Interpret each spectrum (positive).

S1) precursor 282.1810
m/z 282.1830: 100 <C14H24N3O3+ precursor> / 236.1760: 15 <C13H22N3O+ (CH2O2 lost)> / 153.0663: 15 <C7H9N2O2+> / 195.1134: 11 <C10H15N2O2+ (C4H9NO lost)> / 177.1030: 11 <C10H13N2O+> / 125.0714: 7 <C6H9N2O+> / 237.1248: 7 <C12H17N2O3+ (C2H7N lost)> / 72.0816: 5 <C4H10N+> / 96.0451: 5 <C5H6NO+> / 109.0766: 4 <C6H9N2+> / 81.0342: 4 <C5H5O+> / 86.0972: 4 <C5H12N+> / 193.0976: 3 <C10H13N2O2+ (C4H11NO lost)> / 152.0827: 3 <C7H10N3O+> / 168.0661: 3 <C8H10NO3+> / 236.1489: 2 / 70.0660: 2 <C4H8N+> / 236.1031: 2 / 209.1288: 2 <C11H17N2O2+ (C3H7NO lost)> / 111.0923: 2 <C6H11N2+> / 151.0872: 2 <C8H11N2O+> / 218.0951: 2.
Interpretation: C14H24N3O3+; most likely C14H23N3O3 as [M+H]+. No structure assigned. Confidence 0.84. RT 7.6 min.

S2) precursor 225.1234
m/z 165.1027: 100 <C9H13N2O+ (C2H4O2 lost)> / 225.1241: 20 <C11H17N2O3+ precursor> / 147.0921: 16 <C9H11N2+ (C2H6O3 lost)> / 183.1134: 6 <C9H15N2O2+ (C2H2O lost)> / 135.0922: 5 <C8H11N2+ (C3H6O3 lost)>.
Interpretation: C11H17N2O3+; most likely C11H16N2O3 as [M+H]+. No structure assigned. Confidence 0.94. RT 7.6 min.

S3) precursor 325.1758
m/z 325.1775: 100 <C16H25N2O5+ precursor> / 70.0660: 72 <C4H8N+> / 229.0979: 63 <C13H13N2O2+ (C3H12O3 lost)> / 307.1671: 59 <C16H23N2O4+ (H2O lost)> / 237.1239: 58 <C12H17N2O3+ (C4H8O2 lost)> / 86.0972: 47 <C5H12N+> / 265.1552: 39 <C14H21N2O3+ (C2H4O2 lost)> / 150.0919: 38 <C9H12NO+> / 183.1497: 36 <C10H19N2O+> / 261.1603: 20 <C15H21N2O2+ (CH2O2 + H2O lost)> / 116.0711: 19 <C5H10NO2+> / 282.1353: 19 <C14H20NO5+ (C2H5N lost)> / 307.1310: 18 / 150.0555: 18 <C8H8NO2+> / 307.1067: 18 / 211.1441: 17 <C11H19N2O2+> / 72.0816: 17 <C4H10N+> / 227.0830: 16 <C13H11N2O2+ (C3H14O3 lost)> / 265.1196: 16 <C13H17N2O4+ (C3H8O lost)> / 279.1365: 15 / 81.0341: 15 <C5H5O+> / 233.1288: 14 <C13H17N2O2+ (C3H8O3 lost)>.
Interpretation: Best ion formula, uncertain: C16H25N2O5+. Confidence 0.82. RT 7.6 min.

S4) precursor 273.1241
m/z 255.1132: 100 <C15H15N2O2+ (H2O lost)> / 273.1248: 54 <C15H17N2O3+ precursor> / 227.1400: 41 / 114.1284: 23 / 209.1293: 22 / 199.1446: 17 / 209.1075: 12 <C14H13N2+ (CH2O2 + H2O lost)> / 181.1341: 8 / 156.1757: 7 / 177.1392: 6 / 81.0343: 5 <C5H5O+> / 171.0769: 5 <C7H11N2O3+> / 229.0994: 5 / 70.0661: 5 <C4H8N+> / 255.1367: 5 / 86.0973: 5 <C5H12N+> / 128.0714: 4 <C6H10NO2+> / 256.1219: 4.
Interpretation: Composition C15H17N2O3+; not identified further. Confidence 0.97. RT 7.6 min.

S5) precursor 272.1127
m/z 254.1032: 100 <C12H16NO5+ (H2O lost)> / 255.1132: 93 / 254.1394: 71 / 198.0403: 41 <C8H8NO5+ (C4H10O lost)> / 226.0870: 37 / 244.0964: 27 / 81.0342: 25 <C5H5O+> / 226.1089: 21 <C11H16NO4+ (CH2O2 lost)> / 227.1403: 21 / 158.0969: 17 <C11H12N+> / 209.1297: 15 / 154.0868: 13 <C8H12NO2+> / 96.0449: 12 <C5H6NO+> / 208.0979: 12 <C11H14NO3+ (CH2O2 + H2O lost)> / 162.0916: 12 <C10H12NO+> / 70.0660: 12 <C4H8N+> / 109.0292: 11 <C6H5O2+> / 199.1447: 10 / 170.1179: 10 <C9H16NO2+> / 86.0972: 9 <C5H12N+> / 111.0443: 9 <C6H7O2+> / 198.0923: 9.
Interpretation: C12H18NO6+; most likely C12H17NO6 as [M+H]+. No structure assigned. Confidence 0.92. RT 7.6 min.

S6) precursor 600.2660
m/z 70.0660: 100 <C4H8N+> / 227.1035: 53 <C10H15N2O4+> / 356.1458: 31 <C15H22N3O7+> / 245.1120: 31 <C8H15N5O4+•> / 199.1082: 24 <C9H15N2O3+> / 217.1347: 15 <C13H17N2O+> / 120.0812: 13 <C8H10N+> / 86.0972: 11 <C5H12N+> / 209.0927: 9 <C10H13N2O3+> / 116.0712: 6 <C5H10NO2+> / 102.0555: 6 <C4H8NO2+> / 259.0930: 5 <C10H15N2O6+> / 453.2011: 5 <C20H29N4O8+> / 229.1548: 4 <C11H21N2O3+> / 148.0618: 4 / 338.1357: 4 <C15H20N3O6+>.
Interpretation: Composition C29H38N5O9+; not identified further. This ion alone may not settle the call. Confidence 0.91. RT 7.6 min.

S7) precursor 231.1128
m/z 158.0969: 100 <C11H12N+ (C2H3NO2 lost)> / 188.0711: 44 <C11H10NO2+ (C2H5N lost)> / 214.0869: 36 <C13H12NO2+ (NH3 lost)> / 130.0657: 16 <C9H8N+ indolylmethyl (quinolinium)> / 168.0814: 13 <C12H10N+ (CH5NO2 lost)> / 231.1139: 13 <C13H15N2O2+ precursor> / 146.0605: 8 <C9H8NO+ (C4H7NO lost)> / 144.0813: 6 <C10H10N+ (C3H5NO2 lost)> / 154.0656: 5 <C11H8N+ (C2H7NO2 lost)> / 74.0245: 4 <C2H4NO2+>.
Interpretation: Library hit: Tetrahydroharman-3-carboxylic acid; C13H14N2O2; [M+H]+; CC1NC(C(=O)O)Cc2c1[nH]c1ccccc21. RT 7.6 min.

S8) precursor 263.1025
m/z 70.0659: 100 <C4H8N+> / 120.0813: 62 <C8H10N+> / 189.1028: 45 <C11H13N2O+ (C2H2O3 lost)> / 132.0812: 33 <C9H10N+> / 116.0712: 26 <C5H10NO2+> / 263.1065: 11 <C13H15N2O4+ precursor> / 86.0972: 9 / 217.0983: 8 <C12H13N2O2+ (CH2O2 lost)> / 218.0819: 7 <C12H12NO3+ (CH3NO lost)> / 245.1297: 7 / 88.0401: 7 <C3H6NO2+> / 161.1080: 6 <C10H13N2+> / 136.0764: 6 <C8H10NO+>.
Interpretation: C13H15N2O4+; most likely C13H14N2O4 as [M+H]+. No structure assigned. Confidence 0.82. RT 7.6 min.

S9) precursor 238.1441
m/z 238.1441: 100 <C13H20NO3+ precursor> / 220.1339: 42 <C13H18NO2+ (H2O lost)> / 109.0290: 34 <C6H5O2+> / 192.1023: 10 <C11H14NO2+ (C2H6O lost)> / 220.0979: 8 / 124.0762: 8 <C7H10NO+> / 192.0661: 7 / 164.0709: 7 <C9H10NO2+ (C4H10O lost)> / 86.0608: 7 <C4H8NO+> / 125.0603: 6 <C7H9O2+> / 138.0918: 6 <C8H12NO+> / 197.1293: 6 / 177.0551: 4 / 81.0342: 4 <C5H5O+> / 221.0448: 3 / 142.0502: 3 <C6H8NO3+ (C7H12 lost)> / 72.0816: 3 <C4H10N+> / 125.0239: 3 <C6H5O3+> / 139.0374: 3 / 84.0450: 3 <C4H6NO+> / 110.0603: 2 <C6H8NO+> / 220.0616: 2.
Interpretation: Best ion formula, uncertain: C13H20NO3+. Confidence 0.51. RT 7.6 min.

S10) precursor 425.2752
m/z 197.1290: 100 <C10H17N2O2+> / 86.0972: 82 <C5H12N+> / 70.0659: 82 <C4H8N+> / 215.1398: 76 <C10H19N2O3+> / 211.1449: 64 <C11H19N2O2+> / 183.1498: 54 <C10H19N2O+> / 407.1833: 41 / 169.1342: 39 <C9H17N2O+> / 116.0713: 25 <C5H10NO2+> / 72.0816: 18 <C4H10N+> / 229.1557: 15 <C11H21N2O3+> / 310.2137: 15 <C16H28N3O3+> / 156.0773: 14 <C6H10N3O2+> / 347.1602: 14 / 365.1729: 13 / 179.0704: 13 <C10H11O3+> / 111.0447: 13 <C6H7O2+> / 137.0603: 11 <C8H9O2+> / 266.1592: 9 / 326.2086: 8 <C16H28N3O4+ (C5H9NO lost)> / 110.0723: 7 <C5H8N3+> / 383.1341: 7.
Interpretation: C21H37N4O5+; most likely C21H36N4O5 as [M+H]+. No structure assigned. Confidence 1.00. RT 7.6 min.

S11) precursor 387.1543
m/z 387.1552: 100 <C20H23N2O6+ precursor> / 86.0972: 17 <C5H12N+> / 369.1467: 16 <C20H21N2O5+ (H2O lost)> / 70.0660: 10 <C4H8N+> / 244.0978: 9 <C14H14NO3+> / 309.1237: 8 <C18H17N2O3+ (C2H6O3 lost)> / 128.0710: 7 <C6H10NO2+> / 243.1358: 7 / 345.1454: 6 <C18H21N2O5+ (C2H2O lost)> / 72.0817: 6 <C4H10N+> / 192.0662: 5 <C10H10NO3+> / 97.0293: 4 <C5H5O2+> / 351.1324: 4 / 197.1287: 4 <C10H17N2O2+> / 84.0449: 4 <C4H6NO+> / 116.0711: 4 <C5H10NO2+> / 110.0606: 3 <C6H8NO+> / 339.1327: 3 / 130.0870: 3 <C6H12NO2+> / 110.0720: 3 / 129.0743: 3 / 239.1026: 2.
Interpretation: Precursor ion composition C20H23N2O6+; no structure assigned. RT 7.6 min.

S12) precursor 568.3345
m/z 245.1139: 100 <C10H17N2O5+> / 211.1449: 52 <C11H19N2O2+> / 70.0660: 51 <C4H8N+> / 86.0972: 43 <C5H12N+> / 183.1501: 22 <C10H19N2O+> / 110.0720: 7 <C5H8N3+> / 213.1245: 7 <C10H17N2O3+> / 116.0714: 6 <C5H10NO2+> / 227.1033: 4 <C10H15N2O4+>.
Interpretation: C27H46N5O8+; most likely C27H45N5O8 as [M+H]+. No structure assigned. Confidence 0.99. RT 7.6 min.

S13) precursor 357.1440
m/z 357.1441: 100 <C19H21N2O5+ precursor> / 70.0660: 45 <C4H8N+> / 116.0711: 21 <C5H10NO2+> / 86.0971: 15 <C5H12N+> / 120.0814: 12 <C8H10N+> / 153.1026: 10 <C8H13N2O+> / 183.1136: 9 <C9H15N2O2+> / 182.1181: 9 <C10H16NO2+> / 212.1285: 7 / 227.1034: 7 <C10H15N2O4+> / 339.1333: 6 / 165.1030: 6 <C9H13N2O+> / 81.0342: 6 <C5H5O+> / 115.0395: 5 <C5H7O3+> / 72.0817: 5 <C4H10N+> / 164.1074: 5 <C10H14NO+> / 309.1822: 5 / 355.1615: 5 / 84.0453: 5 <C4H6NO+> / 144.1020: 4 <C7H14NO2+> / 177.0550: 4 <C10H9O3+> / 109.0289: 4 <C6H5O2+>.
Interpretation: Level 4: C19H20N2O5 | [M+H]+. RT 7.6 min.

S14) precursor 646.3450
m/z 213.1241: 100 <C10H17N2O3+> / 70.0659: 45 <C4H8N+> / 293.1503: 16 <C15H21N2O4+> / 116.0711: 14 <C5H10NO2+> / 130.0868: 11 <C6H12NO2+> / 86.0971: 10 <C5H12N+> / 321.1445: 9 / 136.0761: 4 <C8H10NO+>.
Interpretation: Composition C32H48N5O9+; not identified further. Confidence 0.91. RT 7.7 min.

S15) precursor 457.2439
m/z 213.1241: 100 <C10H17N2O3+> / 70.0660: 42 <C4H8N+> / 116.0712: 16 <C5H10NO2+> / 217.1342: 15 <C13H17N2O+> / 86.0972: 14 <C5H12N+> / 72.0816: 11 <C4H10N+> / 229.1190: 9 <C10H17N2O4+> / 245.1293: 8 <C14H17N2O2+> / 243.1348: 7 <C11H19N2O4+> / 215.1398: 5 <C10H19N2O3+> / 201.1242: 5 <C9H17N2O3+>.
Interpretation: Composition C24H33N4O5+; not identified further. Likely class: Polypeptides. Confidence 1.00. RT 7.7 min.

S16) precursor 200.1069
m/z 105.0705: 100 <C8H9+ (C5H5NO lost)> / 200.1080: 78 <C13H14NO+ precursor> / 154.0867: 14.
Interpretation: Composition C13H14NO+; not identified further. Confidence 0.98. RT 7.7 min.
Possible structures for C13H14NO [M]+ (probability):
  1-(2-phenylethyl)pyridin-1-ium-3-ol, Oc1ccc[n+](CCc2ccccc2)c1 (15%)
  1-[(3-methylphenyl)methyl]pyridin-1-ium-3-ol, Cc1cccc(C[n+]2cccc(O)c2)c1 (14%)
  1-[(2-methylphenyl)methyl]pyridin-1-ium-3-ol, Cc1ccccc1C[n+]1cccc(O)c1 (4%)
  something else (67%)

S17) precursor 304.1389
m/z 258.1343: 100 <C12H20NO5+ (CH2O2 lost)> / 137.0601: 71 <C8H9O2+> / 144.1023: 65 <C7H14NO2+> / 258.0769: 64 / 194.1180: 54 <C11H16NO2+> / 145.1059: 50 / 217.0717: 49 <C9H13O6+ (C4H9NO lost)> / 179.0708: 47 <C10H11O3+> / 286.0720: 39 / 111.0446: 33 <C6H7O2+> / 160.0973: 31 <C7H14NO3+> / 212.1288: 29 <C11H18NO3+ (C2H4O4 lost)> / 114.0919: 29 <C6H12NO+> / 97.0291: 21 <C5H5O2+> / 217.1093: 20 / 230.1393: 19 <C11H20NO4+ (C2H2O3 lost)> / 230.0820: 18 / 86.0972: 16 <C5H12N+> / 151.0759: 15 <C9H11O2+> / 142.0866: 14 <C7H12NO2+> / 210.1133: 13 <C11H16NO3+ (C2H6O4 lost)> / 286.1082: 8.
Interpretation: Composition C13H22NO7+; not identified further. Confidence 0.98. RT 7.7 min.

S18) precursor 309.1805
m/z 177.0550: 100 <C10H9O3+> / 309.1816: 88 <C16H25N2O4+ precursor> / 221.0426: 35 / 96.0450: 32 <C5H6NO+> / 72.0815: 12 <C4H10N+> / 118.0867: 11 <C5H12NO2+> / 179.0707: 11 <C10H11O3+> / 111.0446: 10 <C6H7O2+> / 145.0288: 9 <C9H5O2+> / 178.0586: 5 / 113.0214: 5 / 97.0290: 4 <C5H5O2+> / 168.1386: 4 <C10H18NO+> / 69.0343: 4 <C4H5O+>.
Interpretation: Composition C16H25N2O4+; not identified further. Confidence 0.96. RT 7.7 min.

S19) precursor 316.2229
m/z 157.1340: 100 <C8H17N2O+> / 158.1180: 74 <C8H16NO2+> / 86.0972: 65 <C5H12N+> / 185.1290: 14 <C9H17N2O2+> / 132.1023: 7 <C6H14NO2+> / 153.0552: 6 <C8H9O3+> / 112.1125: 5 <C7H14N+> / 271.2019: 5 <C14H27N2O3+ (CH3NO lost)> / 221.0816: 5.
Interpretation: C15H30N3O4+; most likely C15H29N3O4 as [M+H]+. No structure assigned. Confidence 0.99. RT 7.7 min.

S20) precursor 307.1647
m/z 307.1669: 100 <C16H23N2O4+ precursor> / 116.0712: 34 <C5H10NO2+> / 96.0451: 21 <C5H6NO+> / 70.0660: 16 <C4H8N+> / 114.0556: 15 <C5H8NO2+> / 212.1292: 7 <C11H18NO3+ (C5H5NO lost)> / 189.1032: 7 <C11H13N2O+> / 120.0814: 6 <C8H10N+> / 211.1449: 6 <C11H19N2O2+ (C5H4O2 lost)> / 166.1230: 6 <C10H16NO+> / 150.0917: 5 <C9H12NO+> / 261.1244: 5 <C14H17N2O3+ (C2H6O lost)> / 119.0499: 4 <C8H7O+> / 97.0656: 4 <C6H9O+> / 147.0445: 4 <C9H7O2+> / 86.0973: 4 <C5H12N+> / 109.0288: 4 <C6H5O2+> / 289.1194: 3 / 69.0706: 3 <C5H9+> / 217.0972: 3 <C12H13N2O2+ (C4H10O2 lost)> / 289.1578: 2 / 290.1040: 2.
Interpretation: Composition C16H23N2O4+; not identified further. Likely class: Carboxylic acids and derivatives. Confidence 0.94. RT 7.7 min.

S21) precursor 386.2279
m/z 128.0712: 100 <C6H10NO2+> / 227.1400: 25 <C11H19N2O3+> / 70.0660: 24 <C4H8N+> / 245.1133: 13 / 86.0973: 12 <C5H12N+> / 130.0868: 9 <C6H12NO2+> / 193.0983: 7 <C10H13N2O2+> / 72.0816: 7 <C4H10N+> / 116.0713: 6 <C5H10NO2+> / 255.1346: 4 <C12H19N2O4+>.
Interpretation: Composition C18H32N3O6+; not identified further. Confidence 0.97. RT 7.7 min.

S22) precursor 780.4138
m/z 356.1462: 100 / 227.1034: 96 <C10H15N2O4+> / 197.1290: 71 <C10H17N2O2+> / 70.0660: 52 <C4H8N+> / 471.2101: 33 <C20H31N4O9+> / 169.1342: 27 <C9H17N2O+> / 310.2135: 17 <C16H28N3O3+> / 199.1080: 15 <C9H15N2O3+> / 245.1131: 13 <C8H15N5O4+•> / 116.0713: 12 <C5H10NO2+> / 259.0923: 10 / 374.1562: 8 / 469.2302: 8 / 86.0972: 8 <C5H12N+> / 328.1518: 7 <C14H22N3O6+> / 211.1445: 7 <C11H19N2O2+> / 453.1981: 6 <C19H33O12+> / 340.1870: 5 / 110.0718: 5 <C5H8N3+> / 72.0814: 5 <C4H10N+> / 183.1501: 5 <C10H19N2O+> / 102.0556: 4 <C4H8NO2+>.
Interpretation: C36H58N7O12+; most likely C36H57N7O12 as [M+H]+. No structure assigned. Likely class: Polypeptides. Confidence 0.97. RT 7.7 min.

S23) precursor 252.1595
m/z 138.0554: 100 <C7H8NO2+> / 85.0656: 13 <C5H9O+> / 69.0707: 12 <C5H9+> / 142.0504: 9 <C6H8NO3+> / 206.0822: 7 / 73.0656: 6 <C4H9O+> / 234.1139: 5 / 234.1504: 5 <C14H20NO2+ (H2O lost)> / 112.0763: 5 <C6H10NO+> / 156.0660: 5 <C7H10NO3+ (C7H12 lost)> / 86.0972: 5 <C5H12N+> / 97.0654: 4 <C6H9O+>.
Interpretation: C14H22NO3+; most likely C14H21NO3 as [M+H]+. No structure assigned. Confidence 0.70. RT 7.7 min.

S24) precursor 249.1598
m/z 249.1599: 100 <C14H21N2O2+ precursor> / 204.1391: 10 <C13H18NO+ (CH3NO lost)> / 153.0551: 8 / 136.0763: 6 <C8H10NO+> / 86.0973: 4 <C5H12N+> / 96.0452: 4 <C5H6NO+> / 97.0768: 3 <C5H9N2+> / 231.1129: 3 / 203.0921: 3 / 232.0980: 2 / 203.1180: 2 <C12H15N2O+ (C2H6O lost)> / 120.0814: 2 <C8H10N+> / 83.0500: 2 <C5H7O+> / 57.0708: 2 <C4H9+> / 121.0655: 2 <C8H9O+> / 222.0776: 2 / 124.0398: 2 <C6H6NO2+> / 221.1289: 1 <C12H17N2O2+ (C2H4 lost)> / 72.0816: 1 <C4H10N+> / 187.0764: 1 / 135.0920: 1 <C8H11N2+> / 204.0661: 1.
Interpretation: Composition C14H21N2O2+; not identified further. This ion alone may not settle the call. Confidence 0.91. RT 7.7 min.

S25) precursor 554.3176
m/z 245.1141: 100 <C10H17N2O5+> / 197.1290: 93 <C10H17N2O2+> / 70.0660: 52 <C4H8N+> / 169.1341: 41 <C9H17N2O+> / 358.1979: 14 <C16H28N3O6+> / 86.0972: 11 <C5H12N+> / 310.2127: 9 / 211.1443: 8 <C11H19N2O2+> / 213.1232: 7 / 227.1035: 6 <C10H15N2O4+> / 183.1499: 5 <C10H19N2O+> / 72.0816: 5 <C4H10N+> / 116.0709: 4 <C5H10NO2+>.
Interpretation: C26H44N5O8+; most likely C26H43N5O8 as [M+H]+. No structure assigned. Likely class: Polypeptides. Confidence 0.99. RT 7.7 min.

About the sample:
Source given for the study: cereal vinegar sediment (food)
Instrument: Q Exactive HF-X
Preparation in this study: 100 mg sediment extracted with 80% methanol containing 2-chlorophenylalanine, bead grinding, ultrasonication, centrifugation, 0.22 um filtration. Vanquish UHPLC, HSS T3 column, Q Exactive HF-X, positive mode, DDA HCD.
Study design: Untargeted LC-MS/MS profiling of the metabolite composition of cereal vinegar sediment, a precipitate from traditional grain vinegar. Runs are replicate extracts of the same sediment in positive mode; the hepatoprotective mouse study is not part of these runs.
Extract: 80% methanol
Method: positive mode, HSS T3, Q Exactive HF-X
Material: cereal vinegar sediment
Dataset: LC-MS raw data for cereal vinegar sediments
